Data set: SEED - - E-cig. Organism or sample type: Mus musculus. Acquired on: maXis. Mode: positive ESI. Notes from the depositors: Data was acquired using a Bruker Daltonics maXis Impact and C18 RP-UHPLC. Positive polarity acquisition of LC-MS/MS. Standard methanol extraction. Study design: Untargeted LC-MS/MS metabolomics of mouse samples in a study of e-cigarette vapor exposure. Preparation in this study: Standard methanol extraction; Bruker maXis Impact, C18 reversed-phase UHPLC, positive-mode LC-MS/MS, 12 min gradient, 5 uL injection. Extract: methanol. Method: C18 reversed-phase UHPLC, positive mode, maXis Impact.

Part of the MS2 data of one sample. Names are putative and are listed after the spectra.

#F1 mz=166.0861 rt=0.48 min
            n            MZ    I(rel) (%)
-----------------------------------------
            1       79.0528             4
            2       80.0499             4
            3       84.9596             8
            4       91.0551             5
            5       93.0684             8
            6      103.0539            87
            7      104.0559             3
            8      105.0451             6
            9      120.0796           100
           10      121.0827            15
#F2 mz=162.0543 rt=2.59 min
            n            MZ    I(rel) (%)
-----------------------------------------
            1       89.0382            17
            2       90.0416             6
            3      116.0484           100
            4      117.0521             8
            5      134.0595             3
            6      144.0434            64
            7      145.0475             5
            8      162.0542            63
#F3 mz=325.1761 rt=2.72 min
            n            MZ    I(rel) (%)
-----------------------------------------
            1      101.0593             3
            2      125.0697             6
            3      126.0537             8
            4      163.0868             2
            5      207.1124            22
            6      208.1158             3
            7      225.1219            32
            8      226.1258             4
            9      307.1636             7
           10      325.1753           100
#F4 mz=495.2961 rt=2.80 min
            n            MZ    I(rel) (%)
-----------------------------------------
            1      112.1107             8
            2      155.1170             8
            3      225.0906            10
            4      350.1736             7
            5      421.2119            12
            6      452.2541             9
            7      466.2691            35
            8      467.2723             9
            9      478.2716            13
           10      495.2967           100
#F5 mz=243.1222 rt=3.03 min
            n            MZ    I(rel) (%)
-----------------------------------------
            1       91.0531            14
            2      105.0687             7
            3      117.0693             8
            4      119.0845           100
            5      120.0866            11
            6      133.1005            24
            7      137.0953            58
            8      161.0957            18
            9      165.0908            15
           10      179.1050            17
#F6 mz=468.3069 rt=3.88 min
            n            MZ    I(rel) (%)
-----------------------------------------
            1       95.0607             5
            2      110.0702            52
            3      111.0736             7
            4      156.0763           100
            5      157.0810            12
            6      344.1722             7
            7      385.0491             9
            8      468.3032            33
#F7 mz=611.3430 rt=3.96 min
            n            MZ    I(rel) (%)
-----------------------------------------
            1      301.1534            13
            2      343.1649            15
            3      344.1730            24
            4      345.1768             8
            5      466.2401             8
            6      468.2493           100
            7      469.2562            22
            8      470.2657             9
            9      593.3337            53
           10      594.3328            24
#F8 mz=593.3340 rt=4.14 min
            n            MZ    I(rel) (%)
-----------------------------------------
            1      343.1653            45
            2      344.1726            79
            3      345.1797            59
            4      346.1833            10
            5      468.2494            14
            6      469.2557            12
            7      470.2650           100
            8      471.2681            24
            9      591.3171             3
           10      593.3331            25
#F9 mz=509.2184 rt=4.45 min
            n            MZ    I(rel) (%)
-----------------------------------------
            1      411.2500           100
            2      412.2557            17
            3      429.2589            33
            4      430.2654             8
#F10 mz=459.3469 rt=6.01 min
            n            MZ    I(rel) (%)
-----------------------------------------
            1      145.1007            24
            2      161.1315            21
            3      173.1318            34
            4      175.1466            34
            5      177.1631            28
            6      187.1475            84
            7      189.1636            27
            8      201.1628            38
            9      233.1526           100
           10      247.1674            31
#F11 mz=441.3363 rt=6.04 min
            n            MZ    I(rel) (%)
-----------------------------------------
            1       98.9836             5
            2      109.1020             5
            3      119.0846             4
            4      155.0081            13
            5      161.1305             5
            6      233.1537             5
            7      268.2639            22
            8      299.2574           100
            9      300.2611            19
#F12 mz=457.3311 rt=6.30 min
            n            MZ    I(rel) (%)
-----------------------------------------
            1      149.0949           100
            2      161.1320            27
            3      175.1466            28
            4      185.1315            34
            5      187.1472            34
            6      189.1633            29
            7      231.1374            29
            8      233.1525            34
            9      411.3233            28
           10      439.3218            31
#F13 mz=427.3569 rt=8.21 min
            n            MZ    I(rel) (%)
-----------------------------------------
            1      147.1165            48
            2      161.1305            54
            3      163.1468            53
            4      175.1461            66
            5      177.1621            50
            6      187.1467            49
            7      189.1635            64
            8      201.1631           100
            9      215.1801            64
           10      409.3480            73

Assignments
F1 (166.0861): Tentative composition C9H12NO2+. Possibly formed in the source.
Peak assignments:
- 93.0684 C7H9+ (C2H3NO2 lost)
- 103.0539 C8H7+ (CH5NO2 lost)
- 120.0796 C8H10N+ (CH2O2 lost)
F2 (162.0543): Likely formula C9H7NO2 ([M+H]+, ion C9H8NO2+).
Possible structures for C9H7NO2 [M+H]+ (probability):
- 2,4-Quinolinediol, Oc1cc(O)c2ccccc2n1 (0.21)
- 2,8-Quinolinediol, O=c1ccc2cccc(O)c2[nH]1 (0.06)
- quinoline-2,6-diol, Oc1ccc2nc(O)ccc2c1 (0.04)
- 7-hydroxy-1H-quinolin-2-one, O=c1ccc2ccc(O)cc2[nH]1 (0.04)
- other (0.65)
Peak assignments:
- 89.0382 C7H5+ (C2H3NO2 lost)
- 116.0484 C8H6N+ (CH2O2 lost)
- 144.0434 C9H6NO+ (H2O lost)
- 162.0542 C9H8NO2+ (precursor)
F3 (325.1761): Ion C16H25N2O5+; neutral C16H24N2O5, RDBE 6; structure open.
Peak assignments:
- 101.0593 C5H9O2+
- 125.0697 C6H9N2O+
- 126.0537 C6H8NO2+
- 207.1124 C11H15N2O2+
- 225.1219 C11H17N2O3+
- 307.1636 C16H23N2O4+ (H2O lost)
- 325.1753 C16H25N2O5+ (precursor)
F4 (495.2961): Likely formula C28H38N4O4 ([M+H]+, ion C28H39N4O4+).
Possible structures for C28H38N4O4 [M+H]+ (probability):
- O=C1CC2NCCCNCCCCN(CCCN1)C(=O)CCc1ccc(O)c(c1)Oc1ccc2cc1 (in silico) (0.14)
- O=C1CC2NCCCNCCCCN(CCCN1)C(=O)C(Cc1ccc(O)cc1)c1cc2ccc1O (in silico) (0.03)
- other (0.83)
Peak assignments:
- 112.1107 C7H14N+
- 155.1170 C8H15N2O+
- 225.0906 C15H13O2+
- 350.1736 C22H24NO3+
- 421.2119 C25H29N2O4+ (C3H10N2 lost)
- 466.2691 C27H36N3O4+ (CH3N lost)
- 495.2967 C28H39N4O4+ (precursor)
F5 (243.1222): Likely formula C12H18O5 ([M+H]+, ion C12H19O5+).
Peak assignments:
- 91.0531 C7H7+
- 105.0687 C8H9+
- 117.0693 C9H9+
- 119.0845 C9H11+
- 133.1005 C10H13+
- 137.0953 C9H13O+
- 161.0957 C11H13O+ (CH6O4 lost)
- 165.0908 C10H13O2+ (C2H6O3 lost)
- 179.1050 C11H15O2+ (CH2O2 + H2O lost)
F6 (468.3069): Likely formula C24H41N3O6 ([M+H]+, ion C24H42N3O6+). Class: Carboxylic acids and derivatives.
Peak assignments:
- 95.0607 C5H7N2+
- 110.0702 C5H8N3+
- 156.0763 C6H10N3O2+
- 468.3032 C24H42N3O6+ (precursor)
F7 (611.3430): Likely formula C33H46N4O7 ([M+H]+, ion C33H47N4O7+). Class: Tetrapyrroles and derivatives.
Possible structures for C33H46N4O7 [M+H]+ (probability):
- CCC1C(C=C2NC(Cc3[nH]c(CC4NC(=O)C(C(C)O)=C4C)c(C)c3CCC(=O)O)=C(CCC(=O)O)C2C)NC(=O)C1C (0.06)
- CC=C1C(O)NC(Cc2[nH]c(C=c3[nH]c(=C(O)C4NC(=O)C(C)C4CC)c(C)c3CCC(=O)O)c(CCC(=O)O)c2C)C1C (0.06)
- other (0.88)
Peak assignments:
- 301.1534 C17H21N2O3+
- 343.1649 C19H23N2O4+
- 344.1730 C22H22N3O+
- 468.2493 C31H34NO3+
- 469.2562 C28H37O6+
- 470.2657 C31H36NO3+
F8 (593.3340): Likely formula C33H44N4O6 ([M+H]+, ion C33H45N4O6+). Class: Tetrapyrroles and derivatives.
Possible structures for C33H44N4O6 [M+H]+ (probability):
- Urobilinogen, CCC1=C(C)C(Cc2[nH]c(Cc3[nH]c(CC4NC(=O)C(C)=C4CC)c(C)c3CCC(=O)O)c(CCC(=O)O)c2C)NC1=O (0.49)
- CCC1=C(C)C(Cc2[nH]c(Cc3[nH]c(CC4NC(=O)C(CC)=C4C)c(C)c3CCC(=O)O)c(CCC(=O)O)c2C)NC1=O (0.03)
- CCC=C(C)C(Cc1[nH]c(C=C2N=C(CC3NC(=O)C(C)=C3CC)C(C)=C2CCC(=O)O)c(CCC(=O)O)c1C)NC=O (0.03)
- other (0.45)
Peak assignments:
- 343.1653 C22H21N3O+•
- 344.1726 C22H22N3O+
- 345.1797 C19H25N2O4+
- 468.2494 C31H34NO3+
- 469.2557 C28H37O6+
- 470.2650 C31H36NO3+
- 593.3331 C33H45N4O6+ (precursor)
F9 (509.2184): Likely formula C24H38O8S ([M+Na]+, ion C24H38NaO8S+). Class: Steroids and steroid derivatives.
Possible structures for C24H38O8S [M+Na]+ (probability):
- CC(CCC(=O)O)C1CCC2C3C(O)CC4CC(OS(=O)(=O)O)CCC4(C)C3CC(=O)C12C (in silico) (0.13)
- CC(CCC(=O)O)C1CCC2C3C(OS(=O)(=O)O)CC4CC(=O)CCC4(C)C3CC(O)C12C (0.13)
- CC(CCC(=O)O)C1CCC2C3C(=O)CC4CC(O)CCC4(C)C3CC(OS(=O)(=O)O)C12C (in silico) (0.03)
- other (0.71)
Peak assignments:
- 411.2500 C24H36NaO4+ (H2O4S lost)
- 429.2589 C24H38NaO5+ (SO3 lost)
F10 (459.3469): Likely formula C29H46O4 ([M+H]+, ion C29H47O4+). Class: Prenol lipids.
Peak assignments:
- 145.1007 C11H13+
- 161.1315 C12H17+
- 173.1318 C13H17+
- 175.1466 C13H19+
- 177.1631 C13H21+
- 187.1475 C14H19+
- 189.1636 C14H21+
- 201.1628 C15H21+
- 233.1526 C15H21O2+
- 247.1674 C16H23O2+
F11 (441.3363): Composition C29H45O3+; not identified further. Another ion of the same compound would help confirm this.
Peak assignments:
- 119.0846 C9H11+
- 299.2574 C18H35O3+
F12 (457.3311): Likely formula C29H44O4 ([M+H]+, ion C29H45O4+).
Possible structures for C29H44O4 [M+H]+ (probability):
- 30-Norhederagenin, C=C1CCC2(C(=O)O)CCC3(C)C(=CCC4C5(C)CCC(O)C(C)(CO)C5CCC43C)C2C1 (0.11)
- CC(C)=CCCC1=C2C(CC3(C)C2CC(O)C2C4(C)CCC(O)C(C)C4CCC23C)OC1=O (0.04)
- other (0.85)
Peak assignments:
- 149.0949 C10H13O+
- 161.1320 C12H17+
- 175.1466 C13H19+
- 185.1315 C14H17+
- 187.1472 C14H19+
- 189.1633 C14H21+
- 231.1374 C15H19O2+
- 233.1525 C15H21O2+
- 411.3233 C28H43O2+ (CH2O2 lost)
F13 (427.3569): Composition C29H47O2+; not identified further.
Peak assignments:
- 147.1165 C11H15+
- 163.1468 C12H19+
- 177.1621 C13H21+
- 187.1467 C14H19+
- 189.1635 C14H21+
- 201.1631 C15H21+
